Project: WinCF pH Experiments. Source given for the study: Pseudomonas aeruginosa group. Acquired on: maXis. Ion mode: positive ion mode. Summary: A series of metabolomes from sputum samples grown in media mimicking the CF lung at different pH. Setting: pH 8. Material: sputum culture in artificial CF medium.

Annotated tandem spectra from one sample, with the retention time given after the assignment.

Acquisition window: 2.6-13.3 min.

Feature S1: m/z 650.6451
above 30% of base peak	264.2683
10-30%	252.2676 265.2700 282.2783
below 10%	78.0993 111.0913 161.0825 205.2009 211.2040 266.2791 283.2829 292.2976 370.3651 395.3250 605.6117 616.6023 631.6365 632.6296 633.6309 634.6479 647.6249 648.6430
Level 3: Cer 18:1;O2/24:0 | C42H83NO3 | [M+H]+. tR 12.31 min.
Assigned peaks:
  252.2676 = C17H34N+
  264.2683 = C18H34N+
  282.2783 = C18H36NO+
  292.2976 = C20H38N+
  632.6296 = C42H82NO2+

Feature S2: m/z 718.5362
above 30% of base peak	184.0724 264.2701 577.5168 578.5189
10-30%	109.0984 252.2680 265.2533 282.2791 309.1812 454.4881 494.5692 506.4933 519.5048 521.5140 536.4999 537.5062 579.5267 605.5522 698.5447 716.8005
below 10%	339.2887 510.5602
Ion formula C39H77NO8P+; adduct and structure open. Class: Glycerophospholipids. Confidence 0.97. tR 11.00 min.
Assigned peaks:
  252.2680 = C17H34N+
  265.2533 = C18H33O+
  282.2791 = C18H36NO+
  309.1812 = C14H30O5P+
  339.2887 = C21H39O3+
  506.4933 = C33H64NO2+
  510.5602 = C34H72NO+
  536.4999 = C34H66NO3+
  577.5168 = C37H69O4+

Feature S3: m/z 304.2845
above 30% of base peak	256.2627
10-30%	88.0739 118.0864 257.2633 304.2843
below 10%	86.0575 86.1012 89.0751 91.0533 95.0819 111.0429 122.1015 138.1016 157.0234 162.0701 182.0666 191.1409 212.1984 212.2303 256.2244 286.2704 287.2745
Ion formula C17H38NO3+; adduct and structure open. Confidence 0.94. tR 6.04 min.
Assigned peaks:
  91.0533 = C7H7+
  118.0864 = C5H12NO2+
  256.2627 = C16H34NO+
  304.2843 = precursor

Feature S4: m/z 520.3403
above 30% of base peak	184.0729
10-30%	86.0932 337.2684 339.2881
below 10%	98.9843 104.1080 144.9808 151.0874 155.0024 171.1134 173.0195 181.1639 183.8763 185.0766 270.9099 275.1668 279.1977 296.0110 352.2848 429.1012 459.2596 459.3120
Lipid: LPC 18:2 (C26H50NO7P, [M+H]+). Double-bond position and branching are not determined. tR 6.30 min.
Assigned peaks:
  98.9843 = H4O4P+
  339.2881 = C21H39O3+
  352.2848 = C21H38NO3+

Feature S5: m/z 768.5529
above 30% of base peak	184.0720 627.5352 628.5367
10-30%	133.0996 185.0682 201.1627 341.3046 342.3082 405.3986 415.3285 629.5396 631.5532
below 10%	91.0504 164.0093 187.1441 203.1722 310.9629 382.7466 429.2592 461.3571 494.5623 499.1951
Ion formula C43H79NO8P+; adduct and structure open. Class: Glycerophospholipids. Confidence 0.98. tR 9.13 min.
Assigned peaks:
  185.0682 = C8H11NO4+•
  201.1627 = C15H21+
  341.3046 = C21H41O3+
  429.2592 = C19H42O8P+
  494.5623 = C34H72N+
  627.5352 = C41H71O4+

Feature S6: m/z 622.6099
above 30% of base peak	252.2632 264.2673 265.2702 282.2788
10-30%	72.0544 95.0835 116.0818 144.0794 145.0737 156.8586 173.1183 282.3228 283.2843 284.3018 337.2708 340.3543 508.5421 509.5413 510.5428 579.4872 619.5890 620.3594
ceramide; Cer 18:1;O2/22:0; C40H79NO3; [M+H]+. tR 12.66 min.
Assigned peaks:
  264.2673 = C18H34N+
  282.2788 = C18H36NO+
  508.5421 = C34H70NO+

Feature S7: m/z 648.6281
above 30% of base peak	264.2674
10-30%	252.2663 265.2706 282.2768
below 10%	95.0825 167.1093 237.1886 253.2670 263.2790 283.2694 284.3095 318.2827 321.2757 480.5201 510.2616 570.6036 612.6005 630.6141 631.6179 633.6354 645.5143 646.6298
ceramide; Cer 18:1;O2/24:1; C42H81NO3; [M+H]+. tR 12.51 min.
Assigned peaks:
  264.2674 = C18H34N+
  630.6141 = C42H80NO2+

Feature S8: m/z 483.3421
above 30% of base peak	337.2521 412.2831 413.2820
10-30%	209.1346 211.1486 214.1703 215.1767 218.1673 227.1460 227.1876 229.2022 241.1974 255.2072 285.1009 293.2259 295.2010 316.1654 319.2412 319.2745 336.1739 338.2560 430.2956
[M+NH4]+ of C26H43NO6: glycocholic acid, CC(CCC(=O)NCC(=O)O)C1CCC2C3C(O)CC4CC(O)CCC4(C)C3CC(O)C12C, or an isomer much like it. Class: Steroids and steroid derivatives. Confidence 0.95. tR 5.01 min.
Possible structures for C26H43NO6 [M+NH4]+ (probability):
  45% glycocholic acid, CC(CCC(=O)NCC(=O)O)C1CCC2C3C(O)CC4CC(O)CCC4(C)C3CC(O)C12C
  8% glycohyocholic acid, CC(CCC(=O)NCC(=O)O)C1CCC2C3C(O)C(O)C4CC(O)CCC4(C)C3CCC12C
  7% CC(CCC(=O)NCC(=O)O)C1CCC2C3CC(O)C4CC(O)CCC4(C)C3CC(O)C12C
  5% CC(CCC=O)C1CCC2C3C(O)CC4CC(O)(NCC(=O)O)CCC4(C)C3CC(O)C12C
  35% other
Assigned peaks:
  211.1486 = C16H19+
  214.1703 = C16H22+•
  218.1673 = C15H22O+•
  255.2072 = C14H27N2O2+
  295.2010 = C16H27N2O3+
  319.2412 = C24H31+
  319.2745 = C20H35N2O+
  337.2521 = C24H33O+
  412.2831 = C26H38NO3+
  413.2820 = C25H37N2O3+
  430.2956 = C26H40NO4+

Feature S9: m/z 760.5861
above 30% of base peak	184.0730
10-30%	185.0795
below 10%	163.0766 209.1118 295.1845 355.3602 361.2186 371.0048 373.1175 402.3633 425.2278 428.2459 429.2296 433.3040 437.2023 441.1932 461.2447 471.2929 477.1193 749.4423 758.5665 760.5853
PC 34:1, C42H82NO8P, [M+H]+; phosphatidylcholine by its class-specific fragments. tR 7.03 min.
Assigned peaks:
  185.0795 = C9H13O4+
  425.2278 = C19H38O8P+
  760.5853 = precursor

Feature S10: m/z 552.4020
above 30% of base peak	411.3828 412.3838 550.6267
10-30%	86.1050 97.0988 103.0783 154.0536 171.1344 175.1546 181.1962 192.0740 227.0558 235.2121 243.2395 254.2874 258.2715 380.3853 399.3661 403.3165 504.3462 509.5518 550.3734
[M+H]+ of LPE 23:0, C28H58NO7P (rule-based lipid annotation). tR 9.28 min.
Assigned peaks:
  411.3828 = C26H51O3+
  504.3462 = C26H51NO6P+

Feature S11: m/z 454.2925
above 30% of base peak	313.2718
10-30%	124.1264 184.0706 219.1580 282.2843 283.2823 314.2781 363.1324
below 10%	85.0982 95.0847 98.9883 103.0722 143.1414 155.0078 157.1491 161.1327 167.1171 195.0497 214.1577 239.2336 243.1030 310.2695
Ion formula C21H45NO7P+; adduct and structure open. Class: Glycerophospholipids. Confidence 0.98. tR 6.66 min.
Assigned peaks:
  95.0847 = C7H11+
  161.1327 = C12H17+
  214.1577 = C15H20N+
  219.1580 = C11H23O4+
  313.2718 = C19H37O3+

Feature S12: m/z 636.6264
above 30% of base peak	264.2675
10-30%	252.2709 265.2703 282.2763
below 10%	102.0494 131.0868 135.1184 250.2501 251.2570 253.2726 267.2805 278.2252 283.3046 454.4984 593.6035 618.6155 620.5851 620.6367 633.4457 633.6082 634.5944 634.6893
Head-group and chain ions give ceramide: Cer 18:1;O2/23:0, C41H81NO3, [M+H]+. Double-bond positions are not determined. tR 11.72 min.
Assigned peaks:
  264.2675 = C18H34N+
  454.4984 = C30H64NO+
  618.6155 = C41H80NO2+

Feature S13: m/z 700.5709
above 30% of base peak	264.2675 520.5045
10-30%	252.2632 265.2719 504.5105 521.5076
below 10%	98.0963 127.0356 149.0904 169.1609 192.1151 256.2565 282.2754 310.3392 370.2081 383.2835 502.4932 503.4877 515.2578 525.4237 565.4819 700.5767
[M+H]+ of HexCer 18:1;O2/16:0, C40H77NO8 (rule-based lipid annotation). tR 11.09 min.
Assigned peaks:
  98.0963 = C6H12N+
  264.2675 = C18H34N+
  504.5105 = C34H66NO+
  565.4819 = C35H65O5+
  700.5767 = precursor

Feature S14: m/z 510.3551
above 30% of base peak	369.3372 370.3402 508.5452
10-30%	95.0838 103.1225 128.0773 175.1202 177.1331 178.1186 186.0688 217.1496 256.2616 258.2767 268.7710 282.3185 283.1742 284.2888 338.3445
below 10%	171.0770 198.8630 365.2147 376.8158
Fragments are those of a lysophosphatidylethanolamine. Mass fits LPE 20:0, C25H52NO7P, as [M+H]+. tR 8.20 min.
Assigned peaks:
  171.0770 = C5H16O4P+
  256.2616 = C16H34NO+
  369.3372 = C23H45O3+
